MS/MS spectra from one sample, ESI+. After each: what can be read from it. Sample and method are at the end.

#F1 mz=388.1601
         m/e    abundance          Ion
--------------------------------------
    371.1291          392
    353.1601          490
    353.1229         1000 C17H21O8+ (H2O + NH3 lost)
    339.1076          326 C16H19O8+ (CH7NO lost)
    335.1492          530
    335.1118          438 C17H19O7+ (2 H2O + NH3 lost)
    325.1281          642 C16H21O7+ (CH5NO2 lost)
    321.0965          372 C16H17O7+ (CH9NO2 lost)
    307.1537          329
    307.1172          653 C16H19O6+ (CH7NO3 lost)
    293.1017          518 C15H17O6+ (C2H9NO3 lost)
    289.1068          348 C16H17O5+ (CH9NO4 lost)
    275.0914          410 C15H15O5+ (C2H11NO4 lost)
    247.0962          445 C14H15O4+ (C3H11NO5 lost)
Assignment: Likely formula C17H22O9 ([M+NH4]+, ion C17H26NO9+). Likely class: Prenol lipids. (p = 0.99). Retention time: 4.7 min.

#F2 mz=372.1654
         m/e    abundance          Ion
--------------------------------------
    355.1388          512 C17H23O8+ (NH3 lost)
    337.1648          267
    337.1280         1000 C17H21O7+ (H2O + NH3 lost)
    319.1543          298
    319.1174          450 C17H19O6+ (2 H2O + NH3 lost)
    309.1330          443 C16H21O6+ (CH5NO2 lost)
    305.1018          221 C16H17O6+ (CH9NO2 lost)
    291.1225          505 C16H19O5+ (CH7NO3 lost)
    277.1072          358 C15H17O5+ (C2H9NO3 lost)
    273.1123          260 C16H17O4+ (CH9NO4 lost)
    245.1176          215 C15H17O3+ (C2H9NO5 lost)
    231.1017          264 C14H15O3+ (C3H11NO5 lost)
    180.1017          243 C10H14NO2+ (C7H12O6 lost)
    124.0757          459
Assignment: The ion is C17H26NO8+. (p = 1.00). Retention time: 4.9 min.

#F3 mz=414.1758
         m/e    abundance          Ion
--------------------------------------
    397.1476          512 C19H25O9+ (NH3 lost)
    379.1768          312
    379.1384         1000 C19H23O8+ (H2O + NH3 lost)
    361.1658          379
    361.1279          608 C19H21O7+ (2 H2O + NH3 lost)
    351.1440          472 C18H23O7+ (CH5NO2 lost)
    347.1128          282 C18H19O7+ (CH9NO2 lost)
    337.1284          271 C17H21O7+ (C2H7NO2 lost)
    333.1331          641 C18H21O6+ (CH7NO3 lost)
    319.1177          390 C17H19O6+ (C2H9NO3 lost)
    315.1219          367 C18H19O5+ (CH9NO4 lost)
    301.1065          377 C17H17O5+ (C2H11NO4 lost)
    287.1276          343 C17H19O4+ (C2H9NO5 lost)
    273.1122          375 C16H17O4+ (C3H11NO5 lost)
Assignment: Likely formula C19H24O9 ([M+NH4]+, ion C19H28NO9+). (p = 0.97). Retention time: 4.8 min.

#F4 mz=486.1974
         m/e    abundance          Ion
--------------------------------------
    451.1618         1000 C22H27O10+ (H2O + NH3 lost)
    433.1467          907
    419.1338          432 C21H23O9+ (CH9NO2 lost)
    415.1335          466
    405.1570          780
    401.1204          435
    391.1415          555
    387.1427          563 C21H23O7+ (CH9NO4 lost)
    373.1290          588 C20H21O7+ (C2H11NO4 lost)
    359.1505          443 C20H23O6+ (C2H9NO5 lost)
    359.1115          371 C19H19O7+ (C3H13NO4 lost)
    345.1341          375 C19H21O6+ (C3H11NO5 lost)
    327.1229          636 C19H19O5+ (C3H13NO6 lost)
    313.1067          405
Assignment: The ion is C22H32NO11+. (p = 1.00). Retention time: 4.7 min.

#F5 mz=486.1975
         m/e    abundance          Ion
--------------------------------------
    469.3092          649
    451.1614          784 C22H27O10+ (H2O + NH3 lost)
    433.1448          673
    405.1583          539
    391.1395          543 C20H23O8+ (C2H9NO3 lost)
    387.1433          480 C21H23O7+ (CH9NO4 lost)
    373.1284          469 C20H21O7+ (C2H11NO4 lost)
    355.1176          410 C20H19O6+ (C2H13NO5 lost)
    338.2148          371
    211.1523          998
    210.1492          933 C12H20NO2+
    192.1018          383 C11H14NO2+
    115.0754          743   C6H11O2+
    100.0757         1000
Assignment: The ion is C22H32NO11+. (p = 0.99). Retention time: 4.9 min.

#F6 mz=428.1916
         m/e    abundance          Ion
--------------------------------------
    411.1728          380
    393.1548         1000 C20H25O8+ (H2O + NH3 lost)
    393.1161          479
    375.1438          656 C20H23O7+ (2 H2O + NH3 lost)
    365.1602          301 C19H25O7+ (CH5NO2 lost)
    365.1226          308 C18H21O8+ (C2H9NO lost)
    357.1336          325 C20H21O6+ (H9NO3 lost)
    347.1497          499 C19H23O6+ (CH7NO3 lost)
    347.1119          313 C18H19O7+ (C2H11NO2 lost)
    333.1338          366 C18H21O6+ (C2H9NO3 lost)
    329.1382          505 C19H21O5+ (CH9NO4 lost)
    315.1220          292 C18H19O5+ (C2H11NO4 lost)
    301.1068          302 C17H17O5+ (C3H13NO4 lost)
    287.1274          347 C17H19O4+ (C3H11NO5 lost)
Assignment: Likely formula C20H26O9 ([M+NH4]+, ion C20H30NO9+). (p = 0.99). Retention time: 4.8 min.

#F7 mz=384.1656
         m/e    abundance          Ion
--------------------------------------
    384.1657          301  precursor
    367.1388          804 C18H23O8+ (NH3 lost)
    349.1654          456
    349.1282         1000 C18H21O7+ (H2O + NH3 lost)
    331.1542          353
    331.1173          482 C18H19O6+ (2 H2O + NH3 lost)
    321.1330          585 C17H21O6+ (CH5NO2 lost)
    303.1589          265
    303.1224          652 C17H19O5+ (CH7NO3 lost)
    289.1069          326 C16H17O5+ (C2H9NO3 lost)
    285.1118          278 C17H17O4+ (CH9NO4 lost)
    275.1279          257 C16H19O4+ (C2H7NO4 lost)
    261.1122          252 C15H17O4+ (C3H9NO4 lost)
    257.1173          236 C16H17O3+ (C2H9NO5 lost)
Assignment: The ion is C18H26NO8+. (p = 1.00). Retention time: 4.8 min.

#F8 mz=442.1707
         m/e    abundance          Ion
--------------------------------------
    425.1391          584
    407.1728          597
    407.1333         1000 C20H23O9+ (H2O + NH3 lost)
    389.1606          614
    389.1224          553 C20H21O8+ (2 H2O + NH3 lost)
    379.1379          537 C19H23O8+ (CH5NO2 lost)
    361.1663          412
    361.1281          749 C19H21O7+ (CH7NO3 lost)
    347.1128          438 C18H19O7+ (C2H9NO3 lost)
    343.1547          441
    343.1173          449 C19H19O6+ (CH9NO4 lost)
    333.1335          406 C18H21O6+ (C2H7NO4 lost)
    329.1013          391 C18H17O6+ (C2H11NO4 lost)
    315.1225          385 C18H19O5+ (C2H9NO5 lost)
Assignment: Likely formula C20H24O10 ([M+NH4]+, ion C20H28NO10+). (p = 0.96). Retention time: 4.7 min.

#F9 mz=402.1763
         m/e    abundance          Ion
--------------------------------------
    385.1501          338 C18H25O9+ (NH3 lost)
    367.1393         1000 C18H23O8+ (H2O + NH3 lost)
    353.1238          289 C17H21O8+ (CH7NO lost)
    349.1658          286
    349.1283          552 C18H21O7+ (2 H2O + NH3 lost)
    339.1444          505 C17H23O7+ (CH5NO2 lost)
    335.1125          323 C17H19O7+ (CH9NO2 lost)
    321.1334          546 C17H21O6+ (CH7NO3 lost)
    307.1173          463 C16H19O6+ (C2H9NO3 lost)
    303.1227          390 C17H19O5+ (CH9NO4 lost)
    289.1069          396 C16H17O5+ (C2H11NO4 lost)
    275.1279          260 C16H19O4+ (C2H9NO5 lost)
    261.1123          367 C15H17O4+ (C3H11NO5 lost)
    243.1017          306 C15H15O3+ (C3H13NO6 lost)
Assignment: Likely formula C18H24O9 ([M+NH4]+, ion C18H28NO9+). (p = 0.99). Retention time: 4.8 min.

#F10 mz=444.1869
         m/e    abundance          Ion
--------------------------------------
    426.2626          476
    409.1498         1000 C20H25O9+ (H2O + NH3 lost)
    395.1352          361 C19H23O9+ (CH7NO lost)
    391.1381          846 C20H23O8+ (2 H2O + NH3 lost)
    381.1563          407 C19H25O8+ (CH5NO2 lost)
    377.1230          419 C19H21O8+ (CH9NO2 lost)
    363.1441          649 C19H23O7+ (CH7NO3 lost)
    349.1283          512 C18H21O7+ (C2H9NO3 lost)
    345.1330          523 C19H21O6+ (CH9NO4 lost)
    331.1175          549 C18H19O6+ (C2H11NO4 lost)
    313.1064          338 C18H17O5+ (C2H13NO5 lost)
    303.1224          439 C17H19O5+ (C3H11NO5 lost)
    285.1119          411 C17H17O4+ (C3H13NO6 lost)
    257.1172          363
Assignment: Likely formula C20H26O10 ([M+NH4]+, ion C20H30NO10+). (p = 0.99). Retention time: 4.8 min.

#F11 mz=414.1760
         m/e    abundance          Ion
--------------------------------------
    397.1489          575 C19H25O9+ (NH3 lost)
    379.1769          325
    379.1386         1000 C19H23O8+ (H2O + NH3 lost)
    365.1234          276 C18H21O8+ (CH7NO lost)
    361.1661          371
    361.1278          657 C19H21O7+ (2 H2O + NH3 lost)
    351.1441          522 C18H23O7+ (CH5NO2 lost)
    347.1131          318 C18H19O7+ (CH9NO2 lost)
    333.1332          645 C18H21O6+ (CH7NO3 lost)
    319.1176          436 C17H19O6+ (C2H9NO3 lost)
    315.1220          393 C18H19O5+ (CH9NO4 lost)
    301.1064          400 C17H17O5+ (C2H11NO4 lost)
    287.1276          327 C17H19O4+ (C2H9NO5 lost)
    273.1121          342 C16H17O4+ (C3H11NO5 lost)
Assignment: Likely formula C19H24O9 ([M+NH4]+, ion C19H28NO9+). (p = 0.97). Retention time: 4.7 min.

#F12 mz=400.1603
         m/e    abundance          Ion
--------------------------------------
    383.1710          357
    383.1331          667 C18H23O9+ (NH3 lost)
    365.1602          898
    365.1224         1000 C18H21O8+ (H2O + NH3 lost)
    347.1496          749
    347.1120          659 C18H19O7+ (2 H2O + NH3 lost)
    337.1280          697 C17H21O7+ (CH5NO2 lost)
    319.1542          545
    319.1176          754 C17H19O6+ (CH7NO3 lost)
    305.1017          434 C16H17O6+ (C2H9NO3 lost)
    301.1433          493
    287.0914          349 C16H15O5+ (C2H11NO4 lost)
    273.1124          362 C16H17O4+ (C2H9NO5 lost)
    259.0965          366 C15H15O4+ (C3H11NO5 lost)
Assignment: Likely formula C18H22O9 ([M+NH4]+, ion C18H26NO9+). (p = 0.99). Retention time: 4.7 min.

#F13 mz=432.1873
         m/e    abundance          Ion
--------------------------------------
    397.1507         1000 C19H25O9+ (H2O + NH3 lost)
    379.1378          826 C19H23O8+ (2 H2O + NH3 lost)
    369.1574          430
    365.1234          546 C18H21O8+ (CH9NO2 lost)
    361.1281          394 C19H21O7+ (H9NO3 lost)
    351.1441          722 C18H23O7+ (CH7NO3 lost)
    347.1124          422 C18H19O7+ (CH11NO3 lost)
    337.1280          500 C17H21O7+ (C2H9NO3 lost)
    333.1331          613 C18H21O6+ (CH9NO4 lost)
    319.1176          671 C17H19O6+ (C2H11NO4 lost)
    301.1062          425 C17H17O5+ (C2H13NO5 lost)
    291.1224          413 C16H19O5+ (C3H11NO5 lost)
    273.1125          449 C16H17O4+ (C3H13NO6 lost)
    259.0966          373
Assignment: Likely formula C19H26O10 ([M+NH4]+, ion C19H30NO10+). (p = 0.93). Retention time: 4.8 min.

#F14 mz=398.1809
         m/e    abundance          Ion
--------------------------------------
    398.1836          263  precursor
    381.1546          633 C19H25O8+ (NH3 lost)
    363.1440         1000 C19H23O7+ (H2O + NH3 lost)
    363.1066          202
    345.1707          191
    345.1333          500 C19H21O6+ (2 H2O + NH3 lost)
    335.1492          364 C18H23O6+ (CH5NO2 lost)
    317.1384          500 C18H21O5+ (CH7NO3 lost)
    303.1226          278 C17H19O5+ (C2H9NO3 lost)
    299.1277          281 C18H19O4+ (CH9NO4 lost)
    289.1431          225 C17H21O4+ (C2H7NO4 lost)
    285.1118          227 C17H17O4+ (C2H11NO4 lost)
    271.1328          274 C17H19O3+ (C2H9NO5 lost)
    257.1175          249 C16H17O3+ (C3H11NO5 lost)
Assignment: Likely formula C19H24O8 ([M+NH4]+, ion C19H28NO8+). (p = 0.99). Retention time: 4.9 min.

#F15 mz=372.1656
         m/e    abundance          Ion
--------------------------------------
    355.1380          508 C17H23O8+ (NH3 lost)
    337.1643          250
    337.1278         1000 C17H21O7+ (H2O + NH3 lost)
    319.1538          283
    319.1172          517 C17H19O6+ (2 H2O + NH3 lost)
    309.1326          434 C16H21O6+ (CH5NO2 lost)
    291.1224          613 C16H19O5+ (CH7NO3 lost)
    277.1069          358 C15H17O5+ (C2H9NO3 lost)
    273.1124          236 C16H17O4+ (CH9NO4 lost)
    263.1279          217 C15H19O4+ (C2H7NO4 lost)
    259.0965          252 C15H15O4+ (C2H11NO4 lost)
    249.1119          204 C14H17O4+ (C3H9NO4 lost)
    245.1180          246 C15H17O3+ (C2H9NO5 lost)
    231.1019          255 C14H15O3+ (C3H11NO5 lost)
Assignment: Likely formula C17H22O8 ([M+NH4]+, ion C17H26NO8+). (p = 0.99). Retention time: 4.8 min.

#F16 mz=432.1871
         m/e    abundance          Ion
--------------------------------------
    397.1500          984 C19H25O9+ (H2O + NH3 lost)
    383.1335          409 C18H23O9+ (CH7NO lost)
    379.1376         1000 C19H23O8+ (2 H2O + NH3 lost)
    365.1237          646 C18H21O8+ (CH9NO2 lost)
    351.1444          750 C18H23O7+ (CH7NO3 lost)
    347.1125          500 C18H19O7+ (CH11NO3 lost)
    337.1279          668 C17H21O7+ (C2H9NO3 lost)
    333.1330          527 C18H21O6+ (CH9NO4 lost)
    319.1177          804 C17H19O6+ (C2H11NO4 lost)
    305.1380          418 C17H21O5+ (C2H9NO5 lost)
    301.1065          521 C17H17O5+ (C2H13NO5 lost)
    291.1222          523 C16H19O5+ (C3H11NO5 lost)
    273.1121          496 C16H17O4+ (C3H13NO6 lost)
    259.0964          447
Assignment: Likely formula C19H26O10 ([M+NH4]+, ion C19H30NO10+). (p = 0.94). Retention time: 4.9 min.

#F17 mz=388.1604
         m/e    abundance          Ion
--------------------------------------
    371.1332          408 C17H23O9+ (NH3 lost)
    353.1599          587
    353.1228         1000 C17H21O8+ (H2O + NH3 lost)
    339.1075          366 C16H19O8+ (CH7NO lost)
    335.1490          541
    335.1117          455 C17H19O7+ (2 H2O + NH3 lost)
    325.1276          650 C16H21O7+ (CH5NO2 lost)
    321.0964          391 C16H17O7+ (CH9NO2 lost)
    307.1535          347
    307.1168          592 C16H19O6+ (CH7NO3 lost)
    293.1015          514 C15H17O6+ (C2H9NO3 lost)
    275.0912          399 C15H15O5+ (C2H11NO4 lost)
    265.1071          328 C14H17O5+ (C3H9NO4 lost)
    247.0962          327 C14H15O4+ (C3H11NO5 lost)
Assignment: Likely formula C17H22O9 ([M+NH4]+, ion C17H26NO9+). Likely class: Prenol lipids. (p = 0.99). Retention time: 4.9 min.

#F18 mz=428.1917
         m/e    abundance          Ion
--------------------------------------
    411.1721          398
    393.1547         1000 C20H25O8+ (H2O + NH3 lost)
    393.1162          427
    375.1439          743 C20H23O7+ (2 H2O + NH3 lost)
    365.1600          353 C19H25O7+ (CH5NO2 lost)
    361.1293          303 C19H21O7+ (CH9NO2 lost)
    357.1330          309 C20H21O6+ (H9NO3 lost)
    347.1492          607 C19H23O6+ (CH7NO3 lost)
    347.1119          351 C18H19O7+ (C2H11NO2 lost)
    333.1332          402 C18H21O6+ (C2H9NO3 lost)
    329.1381          462 C19H21O5+ (CH9NO4 lost)
    315.1223          448 C18H19O5+ (C2H11NO4 lost)
    301.1436          328 C18H21O4+ (C2H9NO5 lost)
    287.1277          394 C17H19O4+ (C3H11NO5 lost)
Assignment: Likely formula C20H26O9 ([M+NH4]+, ion C20H30NO9+). (p = 0.99). Retention time: 4.9 min.

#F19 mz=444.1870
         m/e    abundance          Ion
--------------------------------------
    409.1483         1000 C20H25O9+ (H2O + NH3 lost)
    395.1339          321 C19H23O9+ (CH7NO lost)
    391.1381          867 C20H23O8+ (2 H2O + NH3 lost)
    381.1563          485 C19H25O8+ (CH5NO2 lost)
    377.1223          474 C19H21O8+ (CH9NO2 lost)
    363.1438          790 C19H23O7+ (CH7NO3 lost)
    359.1121          372 C19H19O7+ (CH11NO3 lost)
    349.1285          580 C18H21O7+ (C2H9NO3 lost)
    345.1331          479 C19H21O6+ (CH9NO4 lost)
    331.1174          664 C18H19O6+ (C2H11NO4 lost)
    317.1382          383 C18H21O5+ (C2H9NO5 lost)
    303.1226          468 C17H19O5+ (C3H11NO5 lost)
    285.1117          401 C17H17O4+ (C3H13NO6 lost)
    257.1170          359
Assignment: Likely formula C20H26O10 ([M+NH4]+, ion C20H30NO10+). (p = 0.98). Retention time: 4.9 min.

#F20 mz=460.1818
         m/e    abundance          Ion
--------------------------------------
    425.1396          878
    407.1733          360
    407.1270          791
    397.1499          363 C19H25O9+ (CH5NO2 lost)
    393.1141          427
    379.1389          732 C19H23O8+ (CH7NO3 lost)
    375.1052          417
    365.1227         1000 C18H21O8+ (C2H9NO3 lost)
    361.1282          515 C19H21O7+ (CH9NO4 lost)
    347.1124          713 C18H19O7+ (C2H11NO4 lost)
    333.1331          377 C18H21O6+ (C2H9NO5 lost)
    319.1179          562 C17H19O6+ (C3H11NO5 lost)
    301.1063          516 C17H17O5+ (C3H13NO6 lost)
    273.1115          419
Assignment: Likely formula C20H26O11 ([M+NH4]+, ion C20H30NO11+). (p = 0.95). Retention time: 4.8 min.

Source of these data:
Source given for the study: environmental samples
MS platform: Q Exactive
Study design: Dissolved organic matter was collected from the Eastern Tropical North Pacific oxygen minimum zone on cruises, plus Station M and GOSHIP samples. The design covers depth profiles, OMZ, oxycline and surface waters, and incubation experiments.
Extract: solid phase extraction (PPL), methanol
Method: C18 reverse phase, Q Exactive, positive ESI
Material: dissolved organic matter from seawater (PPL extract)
Study: Lab ETNP 2017 and 2018
MassIVE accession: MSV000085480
